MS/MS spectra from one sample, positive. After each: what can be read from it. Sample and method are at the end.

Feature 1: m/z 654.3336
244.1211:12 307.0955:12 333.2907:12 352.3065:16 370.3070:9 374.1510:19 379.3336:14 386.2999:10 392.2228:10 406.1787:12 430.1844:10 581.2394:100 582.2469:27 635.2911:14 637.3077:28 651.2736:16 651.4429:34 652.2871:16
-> Unassigned. It comes off at 502 s.

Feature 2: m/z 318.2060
197.1335:1 198.1280:3[C14H16N+] 199.1305:1 204.0635:1 211.1187:1 217.0621:1 219.1417:1 221.1449:1 246.0755:1 253.1590:1[C18H21O+ (loss of CH7NO2)] 254.1931:1 256.1444:1 265.1594:1[C19H21O+ (loss of 2 H2O + NH3)] 287.1918:2 300.1967:15[C19H26NO2+ (loss of H2O)] 301.1948:3 316.1891:1 318.2060:100[C19H28NO3+ precursor]
-> The ion is C19H28NO3+. It comes off at 203 s.

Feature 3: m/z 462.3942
175.1470:8 192.1382:31[C12H18NO+] 209.1307:11 218.1270:7 245.2319:8 273.2606:9 292.2971:20 293.3136:10 294.2361:7 300.2729:7 304.3000:25[C21H38N+] 372.3611:10[C26H46N+ (loss of C3H6O3)] 374.3773:45[C26H48N+ (loss of C3H4O3)] 402.3744:100[C27H48NO+ (loss of C2H4O2)] 403.3760:18 442.4413:18 443.4445:14 460.3781:7
-> The ion is C29H52NO3+. It comes off at 616 s.

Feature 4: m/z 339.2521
175.1137:11 175.1452:9 183.1152:11 191.1050:8 197.1370:8 201.1612:6 213.1656:11 229.1594:5 229.1940:8[C17H25+] 239.1823:20 257.1900:100[C18H25O+ (loss of C2H10O3)] 257.2254:9[C19H29+ (loss of CH6O4)] 258.1987:19[C18H26O+•] 267.1706:6 275.2342:7 276.2384:6 293.2486:15[C19H33O2+ (loss of CH2O2)] 303.2291:6
-> The ion is C20H35O4+. It comes off at 267 s.

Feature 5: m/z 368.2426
165.0723:7 180.0912:7 183.1168:20[C14H15+] 185.1343:7 189.1308:7 197.1329:14[C15H17+] 211.1467:19 215.1421:9 225.1640:14[C17H21+] 239.1776:10 253.1961:100[C19H25+] 254.2011:23 257.1504:9 271.2015:10 272.2138:8 285.1842:22[C19H25O2+ (loss of CH9NO3)] 299.2010:18 363.1417:9
-> The ion is C20H34NO5+. It comes off at 324 s.

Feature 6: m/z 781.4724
291.1563:2 367.2301:2 419.2089:2 433.2523:2 435.3226:3 436.3297:2 437.3419:65[C30H45O2+] 438.3450:17 439.3524:4 453.3367:9[C30H45O3+] 454.3385:2 455.3517:100[C30H47O3+] 456.3547:26 457.3615:6 471.3465:26[C30H47O4+] 472.3483:11 473.3622:31[C30H49O4+] 474.3661:7
-> Ion C42H69O13+, likely [M+H]+ of C42H68O13; structure open. It comes off at 278 s.

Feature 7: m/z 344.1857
199.0754:9[C13H11O2+] 200.0774:3 201.0911:3 211.1446:4 216.1104:5 225.1646:8[C17H21+] 238.1329:9 253.1574:48[C18H21O+ (loss of C2H5NO3)] 253.2148:3 254.1637:5 257.1190:3 281.1537:15[C19H21O2+ (loss of CH5NO2)] 282.1586:3 283.1652:5 299.1641:100[C19H23O3+ (loss of CH3NO)] 300.1649:25 301.1767:4 327.1601:10[C20H23O4+ (loss of NH3)]
-> The ion is C20H26NO4+. It comes off at 264 s.

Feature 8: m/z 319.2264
175.1592:8 187.1138:10 191.1429:9[C13H19O+] 199.1483:13[C15H19+] 201.1659:12 204.1104:8 213.1591:13 217.1575:13[C15H21O+] 229.2062:17 232.1739:10 238.1707:15[C18H22+•] 245.1541:15[C16H21O2+ (loss of C4H10O)] 253.1973:10 255.2114:88[C19H27+ (loss of CH2O2 + H2O)] 256.2154:23 271.2042:10[C19H27O+ (loss of CH4O2)] 273.2217:100[C19H29O+ (loss of CH2O2)] 274.2287:17[C19H30O+•]
-> The ion is C20H31O3+. It comes off at 356 s.

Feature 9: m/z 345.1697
177.0533:6 197.0946:8 203.1072:10[C13H15O2+] 217.0857:100[C13H13O3+] 218.0889:14 229.0864:13[C14H13O3+] 235.1474:7[C18H19+] 239.1432:4[C17H19O+] 243.1010:22[C15H15O3+] 244.1082:4 253.1580:21[C18H21O+ (loss of C2H4O4)] 257.1517:4 281.1554:4 285.1490:5[C18H21O3+ (loss of C2H4O2)] 299.1668:12 313.1815:18 331.1914:7 345.1714:5[C20H25O5+ precursor]
-> Ion C20H25O5+, likely [M+H]+ of C20H24O5; structure open. Class: Prenol lipids. It comes off at 292 s.
Chance of each structure for C20H24O5 [M+H]+: CC(C(=O)O)c1ccc2c(c1)C(=O)CC1C(C)(C(=O)O)CCCC21C (in silico) (14%) | CC1(C(=O)O)CCCC2(C)C3=C(CCC12)C(=O)C1=C(CC3)C(=O)OC1 (5%) | something else (81%)

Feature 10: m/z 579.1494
226.1108:10 255.1900:8 271.0606:36[C15H11O5+] 283.0587:23[C16H11O5+] 313.0703:100[C17H13O6+] 314.0675:8 323.0902:16[C19H15O5+] 337.0697:31[C19H13O6+] 361.0732:20 376.2093:9 377.2360:9 379.0872:33[C14H19O12+] 380.0771:9 397.0875:13 415.0924:11 485.2277:9 506.2349:8 577.3257:20
-> The ion is C30H27O12+. It comes off at 262 s.
Chance of each structure for C30H26O12 [M+H]+: Vitexin 2''-O-p-coumarate, O=C(C=Cc1ccc(O)cc1)OC1C(c2c(O)cc(O)c3c(=O)cc(-c4ccc(O)cc4)oc23)OC(CO)C(O)C1O (14%) | something else (86%)

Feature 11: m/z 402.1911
199.0759:6[C13H11O2+] 211.0720:1 225.1654:2 238.1339:2 247.0956:1 253.1584:21[C18H21O+] 254.1638:4 281.1559:7 282.1580:1 299.1642:100[C19H23O3+] 300.1689:15 301.1663:2 327.1584:11[C20H23O4+ (loss of C2H5NO2)] 328.1633:2
-> The ion is C22H28NO6+. It comes off at 263 s.

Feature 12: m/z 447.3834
185.1340:8 187.1481:10[C14H19+] 197.1322:7[C15H17+] 199.1490:11 201.1637:13[C15H21+] 211.1487:9[C16H19+] 213.1645:11[C16H21+] 225.1646:10[C17H21+] 233.2260:7[C17H29+] 239.1779:14 253.1946:20 301.2878:7[C22H37+] 353.3191:8[C26H41+ (loss of C3H10O3)] 383.3677:12[C28H47+ (loss of CH2O2 + H2O)] 393.3514:100[C29H45+ (loss of 3 H2O)] 394.3557:26 411.3628:32[C29H47O+ (loss of 2 H2O)] 412.3648:12
-> Ion C29H51O3+, likely [M+H]+ of C29H50O3; structure open. Class: Steroids and steroid derivatives. It comes off at 629 s.

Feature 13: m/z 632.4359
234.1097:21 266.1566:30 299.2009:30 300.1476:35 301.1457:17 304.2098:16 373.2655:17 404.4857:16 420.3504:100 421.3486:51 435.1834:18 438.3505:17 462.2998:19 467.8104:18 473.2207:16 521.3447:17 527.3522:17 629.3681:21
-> No annotation. It comes off at 435 s.

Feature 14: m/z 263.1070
202.0819:51 215.0836:40 216.0924:22[C17H12+•] 217.1022:27 226.0762:52 227.0849:100[C18H11+ (loss of 2 H2O)] 228.0828:10 228.1021:14 229.0985:14 229.1282:11 231.0810:33[C17H11O+ (loss of CH4O)] 244.0891:66[C18H12O+•] 245.0959:71[C18H13O+ (loss of H2O)] 246.0997:24 246.1273:13 247.0780:10 247.0995:10 263.1065:11[C18H15O2+ precursor]
-> Ion C18H15O2+, likely [M+H]+ of C18H14O2; structure open. It comes off at 321 s.

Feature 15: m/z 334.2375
183.1164:11[C14H15+] 189.1271:63[C13H17O+] 190.1329:17 197.1336:18 201.1266:17[C14H17O+] 211.1430:15 215.1802:22[C16H23+] 225.1634:11[C17H21+] 238.1721:60[C18H22+•] 239.1736:18 243.2094:20[C18H27+ (loss of C2H5NO3)] 253.1943:100[C19H25+ (loss of CH7NO3)] 254.2021:24[C19H26+•] 271.1747:12 271.2072:28 289.2181:12 299.1974:29 300.2052:13
-> Ion C20H32NO3+, likely [M+NH4]+ of C20H28O3; structure open. It comes off at 331 s.

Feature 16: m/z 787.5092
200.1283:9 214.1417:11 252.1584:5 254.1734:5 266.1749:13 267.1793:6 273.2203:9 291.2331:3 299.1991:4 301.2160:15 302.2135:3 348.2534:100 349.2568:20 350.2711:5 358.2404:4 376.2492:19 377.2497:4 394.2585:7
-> No confident match or formula. It comes off at 316 s.

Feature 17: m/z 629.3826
187.1121:20[C13H15O+] 188.1177:2 199.1113:2 213.1299:1 227.1445:1 269.1908:3 315.1954:100[C20H27O3+] 316.1988:19 317.2039:3
-> The ion is C40H53O6+. Class: Prenol lipids. It comes off at 379 s.

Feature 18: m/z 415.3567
173.1356:3 175.1141:5 185.1333:5[C14H17+] 187.1481:7[C14H19+] 197.1329:4[C15H17+] 199.1519:6 201.1237:7 211.1456:4 221.2308:4 229.1555:3 253.1923:8 271.2117:5 289.2176:6 317.2834:4[C22H37O+ (loss of C6H10O)] 379.3344:11[C28H43+ (loss of 2 H2O)] 397.3462:34[C28H45O+ (loss of H2O)] 398.3511:10 415.3560:100[C28H47O2+ precursor]
-> The ion is C28H47O2+. It comes off at 552 s.
Chance of each structure: CC(C)C(C)CC(O)C(C)C1CCC2C3=CC=C4CC(O)CCC4(C)C3CCC21C as [M+H]+ (19%) | CC(C)CCCC(C)C1CCC2C3C(=O)C4CC45CC(O)CCC5(C)C3CCC12C as [M+H]+ (7%) | CC(C)C(C)C=CC(C)C1CCC2C3CC=C4CC(O)CCC4(C)C3CC(O)C12C as [M+H]+ (6%) | CC(C)C(C)CCC(C)C1CCC2C3=CC4OC45CC(O)CCC5(C)C3CCC21C as [M+H]+ (4%) | ergosta-7-ene-3beta,5alpha,6beta-triol, CC(C)C(C)CCC(C)C1CCC2C3=CC(O)C4(O)CC(O)CCC4(C)C3CCC21C as [M+H-H2O]+ (4%) | something else (60%)

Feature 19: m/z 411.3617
171.1216:11 175.1117:18[C12H15O+] 183.1149:15 187.1490:16 197.1361:12 199.1458:15 201.1663:13 211.1506:23 213.1647:25 225.1648:25 239.1794:33[C18H23+] 253.1955:31[C19H25+] 267.2102:14[C20H27+] 327.3445:12 393.3506:100[C29H45+ (loss of H2O)] 394.3586:23[C29H46+•] 409.3463:21 411.3619:35[C29H47O+ precursor]
-> The ion is C29H47O+. Class: Steroids and steroid derivatives. It comes off at 631 s.
Chance of each structure for C29H46O [M+H]+: 4,4-Dimethylcholesta-8,14,24-trienol, CC(C)=CCCC(C)C1CC=C2C3=C(CCC21C)C1(C)CCC(O)C(C)(C)C1CC3 (24%) | 7-dehydroporiferasterol, CCC(C=CC(C)C1CCC2C3=CC=C4CC(O)CCC4(C)C3CCC21C)C(C)C (5%) | CC(C)CCCC(C)C1CCC2C3=CC=C4C(C)(CCC(O)C4(C)C)C3=CCC21C (3%) | something else (68%)

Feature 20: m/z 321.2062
175.1121:7[C12H15O+] 175.1473:9[C13H19+] 183.1154:13 187.1116:11[C13H15O+] 197.1314:6 199.1479:5[C15H19+] 201.1277:7[C14H17O+] 211.1452:6 213.1628:14[C16H21+] 229.1970:5 239.1799:53[C18H23+ (loss of CH6O4)] 240.1839:12 257.1903:100[C18H25O+ (loss of CH2O2 + H2O)] 258.1925:17 259.1917:6 267.1736:6[C19H23O+ (loss of 3 H2O)] 285.1839:7[C19H25O2+ (loss of 2 H2O)] 286.1863:4
-> Ion C19H29O4+, likely [M+H]+ of C19H28O4; structure open. It comes off at 266 s.

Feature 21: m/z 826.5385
184.0739:100[C5H15NO4P+] 185.0753:20 201.1247:5 205.0046:5[C10H6O3P+] 229.0819:6 270.1568:6 301.1872:7 303.2486:5 352.1628:5 379.1840:6 472.3047:5 496.3223:6 499.3008:5 779.5609:5 787.4198:5 823.5405:7 824.3833:5 824.4760:9
-> Lipid: PC 40:10 (C48H76NO8P, [M+H]+). It comes off at 523 s.

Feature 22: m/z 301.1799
183.1147:8 185.0981:7 195.1199:7 197.1303:4 199.1124:10[C14H15O+] 200.1211:5 211.1475:18[C16H19+ (loss of C3H6O3)] 213.1665:4 223.1496:4 237.1648:9 240.1497:5 253.1930:7 255.1738:100[C18H23O+ (loss of CH2O2)] 256.1780:20 257.1820:3 259.1688:8[C17H23O2+ (loss of C2H2O)] 286.1558:3 301.1810:53[C19H25O3+ precursor]
-> The ion is C19H25O3+. It comes off at 340 s.

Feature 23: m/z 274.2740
168.1288:3 184.1180:2 187.0424:3 191.1425:2 211.0041:2 212.2413:2 216.1142:2 218.0720:2 219.1110:2 227.1631:2 229.1593:2 230.2520:4 231.1174:2 231.2574:2 256.2636:28[C16H34NO+ (loss of H2O)] 257.2655:8 258.2698:2 274.2733:100[C16H36NO2+ precursor]
-> The ion is C16H36NO2+. It comes off at 318 s.

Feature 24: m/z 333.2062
183.1156:16 184.1224:10 187.1120:14[C13H15O+] 189.0912:35[C12H13O2+] 197.1304:13 203.1074:47[C13H15O2+] 205.1207:13 211.1487:12[C16H19+] 215.1071:19[C14H15O2+] 224.1524:13 239.1792:100[C18H23+ (loss of C2H6O4)] 240.1850:10 241.1952:13[C18H25+ (loss of C2H4O4)] 243.1376:9[C16H19O2+ (loss of C4H10O2)] 249.1664:10 269.1905:42[C19H25O+ (loss of CH2O2 + H2O)] 285.1829:38 297.1878:18
-> The ion is C20H29O4+. It comes off at 327 s.

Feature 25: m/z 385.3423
189.1321:11 217.0287:14 232.1230:14 236.2388:12 245.1314:9 247.1096:12 263.2777:10 268.1250:15 268.2986:100[C18H38N+] 292.2993:52[C20H38N+ (loss of C2H7NO3)] 293.2842:12[C20H37O+ (loss of C2H8N2O2)] 310.3068:80 311.1187:10 311.3051:21[C19H39N2O+ (loss of C3H6O2)] 325.3082:10[C21H41O2+ (loss of CH4N2O)] 347.2415:12 368.3212:13 383.3417:10
-> The ion is C22H45N2O3+. It comes off at 429 s.

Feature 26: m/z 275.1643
173.0950:24[C12H13O+] 176.1188:13[C12H16O+•] 187.1105:8 187.1461:11 188.1167:9 199.1130:9 200.1175:14 201.1275:25[C14H17O+ (loss of C3H6O2)] 202.1277:7 211.1562:16 215.1382:12 229.1581:100[C16H21O+ (loss of CH2O2)] 230.1615:20 231.1750:10[C16H23O+ (loss of CO2)] 233.1543:8[C15H21O2+ (loss of C2H2O)] 257.1510:8 258.1544:8 275.1638:95[C17H23O3+ precursor]
-> The ion is C17H23O3+. It comes off at 291 s.

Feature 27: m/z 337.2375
175.1493:11 185.1329:11[C14H17+] 191.1063:15[C12H15O2+] 191.1425:14[C13H19O+] 199.1493:11 203.1438:15[C14H19O+] 209.1528:17[C13H21O2+] 235.1686:23[C15H23O2+] 245.2261:19[C18H29+ (loss of C2H4O4)] 255.2109:44[C19H27+ (loss of CH6O4)] 265.1956:11[C20H25+ (loss of H8O4)] 273.2211:44[C19H29O+ (loss of CH2O2 + H2O)] 274.2241:12 283.2062:49[C20H27O+ (loss of 3 H2O)] 291.2315:100[C19H31O2+ (loss of CH2O2)] 292.2363:20 301.2160:64[C20H29O2+ (loss of 2 H2O)] 302.2192:16
-> Ion C20H33O4+, likely [M+H]+ of C20H32O4; structure open. It comes off at 358 s.

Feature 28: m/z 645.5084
184.0757:7 191.1826:5 257.2252:3 259.2444:19 260.2514:4 269.2266:3 270.2323:4 277.2531:100[C19H33O+] 278.2587:22 287.2369:21[C20H31O+] 305.2477:36[C20H33O2+] 306.2485:14 323.2549:25 324.2661:8 339.2222:4 359.2155:3 496.2949:4 643.3786:5
-> The ion is C40H69O6+. It comes off at 374 s.

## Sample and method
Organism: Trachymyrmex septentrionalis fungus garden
Mass spectrometer: maXis
Extract: dichloromethane/methanol
Material: fungus garden
Method: C18 reversed phase, ESI, maXis Q-TOF
Project: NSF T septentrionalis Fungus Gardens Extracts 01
